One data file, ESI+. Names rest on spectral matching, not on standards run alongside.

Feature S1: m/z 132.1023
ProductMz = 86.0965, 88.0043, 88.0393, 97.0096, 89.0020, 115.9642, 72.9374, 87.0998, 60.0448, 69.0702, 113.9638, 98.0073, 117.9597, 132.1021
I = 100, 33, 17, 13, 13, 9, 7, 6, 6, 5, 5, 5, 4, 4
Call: Likely formula C6H13NO2 ([M+H]+, ion C6H14NO2+). Likely class: Carboxylic acids and derivatives. Retention time: 137 s.
Chance of each structure for C6H13NO2 [M+H]+: Leucine, CC(C)CC(N)C(=O)O 0.13 | Isoleucine, CCC(C)C(N)C(=O)O 0.06 | Norleucine, CCCCC(N)C(=O)O 0.04 | something else 0.77
Peak formulas, by exact mass: 60.0448: C2H6NO+ (C4H8O lost) | 69.0702: C5H9+ (CH5NO2 lost) | 86.0965: C5H12N+ (CH2O2 lost) | 88.0393: C3H6NO2+ (C3H8 lost) | 132.1021: C6H14NO2+ precursor

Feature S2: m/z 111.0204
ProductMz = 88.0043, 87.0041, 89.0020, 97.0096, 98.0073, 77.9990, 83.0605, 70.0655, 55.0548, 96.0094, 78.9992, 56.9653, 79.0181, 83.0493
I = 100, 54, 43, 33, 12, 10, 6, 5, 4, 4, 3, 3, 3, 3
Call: No confident match or formula. Retention time: 140 s.

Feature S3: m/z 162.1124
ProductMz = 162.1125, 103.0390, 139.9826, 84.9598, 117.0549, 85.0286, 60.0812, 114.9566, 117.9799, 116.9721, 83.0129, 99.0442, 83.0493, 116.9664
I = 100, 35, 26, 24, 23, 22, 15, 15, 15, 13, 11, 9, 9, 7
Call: Ion formula C7H16NO3+; adduct and structure open. Retention time: 95 s.
Peak formulas, by exact mass: 60.0812: C3H10N+ (C4H6O3 lost) | 83.0129: C4H3O2+ (C3H13NO lost) | 83.0493: C5H7O+ (C2H9NO2 lost) | 85.0286: C4H5O2+ (C3H11NO lost) | 99.0442: C5H7O2+ (C2H9NO lost) | 103.0390: C4H7O3+ (C3H9N lost) | 117.0549: C5H9O3+ (C2H7N lost) | 162.1125: C7H16NO3+ precursor

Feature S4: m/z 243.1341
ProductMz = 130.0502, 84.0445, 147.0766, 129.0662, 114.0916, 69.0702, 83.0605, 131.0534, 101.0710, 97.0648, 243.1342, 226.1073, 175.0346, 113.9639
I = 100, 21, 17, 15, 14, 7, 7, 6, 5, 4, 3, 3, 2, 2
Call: Likely formula C11H18N2O4 ([M+H]+, ion C11H19N2O4+). Likely class: Carboxylic acids and derivatives. Retention time: 122 s.
Peak formulas, by exact mass: 69.0702: C5H9+ (C6H10N2O4 lost) | 83.0605: C4H7N2+ (C7H12O4 lost) | 84.0445: C4H6NO+ (C7H13NO3 lost) | 101.0710: C4H9N2O+ (C7H10O3 lost) | 114.0916: C6H12NO+ (C5H7NO3 lost) | 129.0662: C5H9N2O2+ (C6H10O2 lost) | 130.0502: C5H8NO3+ (C6H11NO lost) | 147.0766: C5H11N2O3+ (C6H8O lost) | 243.1342: C11H19N2O4+ precursor

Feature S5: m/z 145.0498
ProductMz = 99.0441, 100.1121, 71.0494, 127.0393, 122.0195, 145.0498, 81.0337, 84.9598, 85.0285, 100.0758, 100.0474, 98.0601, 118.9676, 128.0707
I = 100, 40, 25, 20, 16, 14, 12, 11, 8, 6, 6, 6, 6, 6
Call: Ion formula C6H9O4+; adduct and structure open. Retention time: 140 s.
Peak formulas, by exact mass: 71.0494: C4H7O+ (C2H2O3 lost) | 81.0337: C5H5O+ (CH2O2 + H2O lost) | 85.0285: C4H5O2+ (C2H4O2 lost) | 99.0441: C5H7O2+ (CH2O2 lost) | 127.0393: C6H7O3+ (H2O lost) | 145.0498: C6H9O4+ precursor

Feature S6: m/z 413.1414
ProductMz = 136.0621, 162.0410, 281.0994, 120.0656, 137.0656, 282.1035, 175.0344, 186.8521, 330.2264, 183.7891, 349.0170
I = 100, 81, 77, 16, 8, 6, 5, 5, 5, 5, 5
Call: Formula C15H20N6O8, ion [M+H]+. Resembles N6-Threonylcarbamoyladenosine (CC(O)C(NC(=O)Nc1ncnc2c1ncn2C1OC(CO)C(O)C1O)C(=O)O) but not peak for peak; possibly an isomer. (Nucleosides, nucleotides, and analogues / Purine nucleosides). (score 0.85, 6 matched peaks). Retention time: 125 s.
Peak formulas, by exact mass: 120.0656: C4H10NO3+ | 136.0621: C5H6N5+ | 162.0410: C6H4N5O+ | 281.0994: C10H13N6O4+ (C5H8O4 lost)

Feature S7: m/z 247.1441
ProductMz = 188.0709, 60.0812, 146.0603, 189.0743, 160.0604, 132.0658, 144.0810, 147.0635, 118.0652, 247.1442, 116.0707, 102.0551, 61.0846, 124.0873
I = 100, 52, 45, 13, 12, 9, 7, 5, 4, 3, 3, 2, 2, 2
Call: C14H18N2O2, seen as [M+H]+. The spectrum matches Hypaphorine, C[N+](C)(C)C(Cc1c[nH]c2ccccc12)C(=O)[O-] (MSI level 2). Belongs to Organic acids and derivatives > Carboxylic acids and derivatives. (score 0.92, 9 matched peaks). Retention time: 87 s.
Peak formulas, by exact mass: 60.0812: C3H10N+ protonated trimethylamine | 118.0652: C8H8N+ (piece *c1c[nH]c2ccccc12) | 144.0810: C10H10N+ (C4H9NO2 lost) | 146.0603: C9H8NO+ (C5H11NO lost) | 188.0709: C11H10NO2+ (C3H9N lost) | 247.1442: C14H19N2O2+ precursor

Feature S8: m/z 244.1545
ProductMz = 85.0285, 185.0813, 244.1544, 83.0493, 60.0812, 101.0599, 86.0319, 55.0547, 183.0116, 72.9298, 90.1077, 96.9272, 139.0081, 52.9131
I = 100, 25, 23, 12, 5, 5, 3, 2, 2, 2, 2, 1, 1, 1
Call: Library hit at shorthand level: CAR 5:1 | C12H22NO4 | [M]+. The chain is known only by its carbons and double bonds. Belongs to acylcarnitine. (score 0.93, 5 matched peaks). Retention time: 77 s.
Peak formulas, by exact mass: 60.0812: C3H10N+ (C9H12O4 lost) | 83.0493: C5H7O+ (C7H15NO3 lost) | 85.0285: C4H5O2+ (C8H17NO2 lost) | 101.0599: C5H9O2+ (C7H13NO2 lost) | 185.0813: C9H13O4+ (C3H9N lost) | 244.1544: C12H22NO4+ precursor

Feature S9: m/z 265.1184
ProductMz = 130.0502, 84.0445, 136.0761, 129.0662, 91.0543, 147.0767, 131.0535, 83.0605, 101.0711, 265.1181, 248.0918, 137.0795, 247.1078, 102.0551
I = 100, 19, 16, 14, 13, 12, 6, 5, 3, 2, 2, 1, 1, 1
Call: Level 2: Phenylacetylglutamine | C13H16N2O4 | [M+H]+ | NC(=O)CCC(NC(=O)Cc1ccccc1)C(=O)O. (Organic acids and derivatives / Carboxylic acids and derivatives). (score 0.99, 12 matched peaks). Retention time: 121 s.
Peak formulas, by exact mass: 83.0605: C4H7N2+ (C9H10O4 lost) | 84.0445: C4H6NO+ (C9H11NO3 lost) | 91.0543: C7H7+ benzyl/tropylium | 101.0711: C4H9N2O+ (C9H8O3 lost) | 102.0551: C4H8NO2+ (C9H9NO2 lost) | 129.0662: C5H9N2O2+ (C8H8O2 lost) | 130.0502: C5H8NO3+ (piece *C(CCC(N)=O)C(=O)O) | 136.0761: C8H10NO+ (piece *NC(=O)Cc1ccccc1) | 147.0767: C5H11N2O3+ (piece *NC(CCC(N)=O)C(=O)O) | 247.1078: C13H15N2O3+ (H2O lost) | 248.0918: C13H14NO4+ (NH3 lost) | 265.1181: C13H17N2O4+ precursor

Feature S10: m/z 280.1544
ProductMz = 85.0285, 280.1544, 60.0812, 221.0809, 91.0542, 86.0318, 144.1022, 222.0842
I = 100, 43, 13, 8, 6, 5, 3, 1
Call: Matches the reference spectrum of Phenylacetyl-carnitine. Formula C15H22NO4, ion [M]+, structure C[N+](C)(C)CC(CC(=O)O)OC(=O)Cc1ccccc1. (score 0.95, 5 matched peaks). Retention time: 135 s.
Peak formulas, by exact mass: 60.0812: C3H10N+ protonated trimethylamine | 85.0285: C4H5O2+ acylcarnitine marker | 91.0542: C7H7+ benzyl/tropylium | 144.1022: C7H14NO2+ (C8H8O2 lost) | 221.0809: C12H13O4+ (piece *CC(CC(=O)O)OC(=O)Cc1ccccc1) | 280.1544: C15H22NO4+ precursor

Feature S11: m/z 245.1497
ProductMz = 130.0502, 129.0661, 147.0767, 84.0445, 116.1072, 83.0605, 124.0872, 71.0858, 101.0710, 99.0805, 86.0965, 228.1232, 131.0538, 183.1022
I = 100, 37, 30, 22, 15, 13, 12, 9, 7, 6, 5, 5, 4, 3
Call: Level 2: C11H20N2O4 | [M+H]+ | CCCCCC(=O)NC(CCC(N)=O)C(=O)O. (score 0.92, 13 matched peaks). Retention time: 141 s.
Peak formulas, by exact mass: 71.0858: C5H11+ (piece *CCCCC) | 83.0605: C4H7N2+ (C7H14O4 lost) | 84.0445: C4H6NO+ (C7H15NO3 lost) | 99.0805: C6H11O+ (piece *C(=O)CCCCC) | 101.0710: C4H9N2O+ (C7H12O3 lost) | 116.1072: C6H14NO+ (piece *NC(=O)CCCCC) | 129.0661: C5H9N2O2+ (C6H12O2 lost) | 130.0502: C5H8NO3+ (piece *C(CCC(N)=O)C(=O)O) | 147.0767: C5H11N2O3+ (piece *NC(CCC(N)=O)C(=O)O) | 228.1232: C11H18NO4+ (NH3 lost)

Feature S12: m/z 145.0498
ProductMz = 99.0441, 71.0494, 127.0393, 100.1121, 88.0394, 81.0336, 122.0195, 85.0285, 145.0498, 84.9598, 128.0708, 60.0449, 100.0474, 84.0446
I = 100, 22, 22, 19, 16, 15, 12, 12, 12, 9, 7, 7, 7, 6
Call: Ion formula C6H9O4+; adduct and structure open. Retention time: 108 s.
Peak formulas, by exact mass: 71.0494: C4H7O+ (C2H2O3 lost) | 81.0336: C5H5O+ (CH2O2 + H2O lost) | 85.0285: C4H5O2+ (C2H4O2 lost) | 99.0441: C5H7O2+ (CH2O2 lost) | 127.0393: C6H7O3+ (H2O lost) | 145.0498: C6H9O4+ precursor

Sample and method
Organism or sample type: Homo sapiens
Acquired on: Q Exactive
Study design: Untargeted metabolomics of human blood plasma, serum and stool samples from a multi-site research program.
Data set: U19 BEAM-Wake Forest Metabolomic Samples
Tags: Serum, Plasma, Fecal
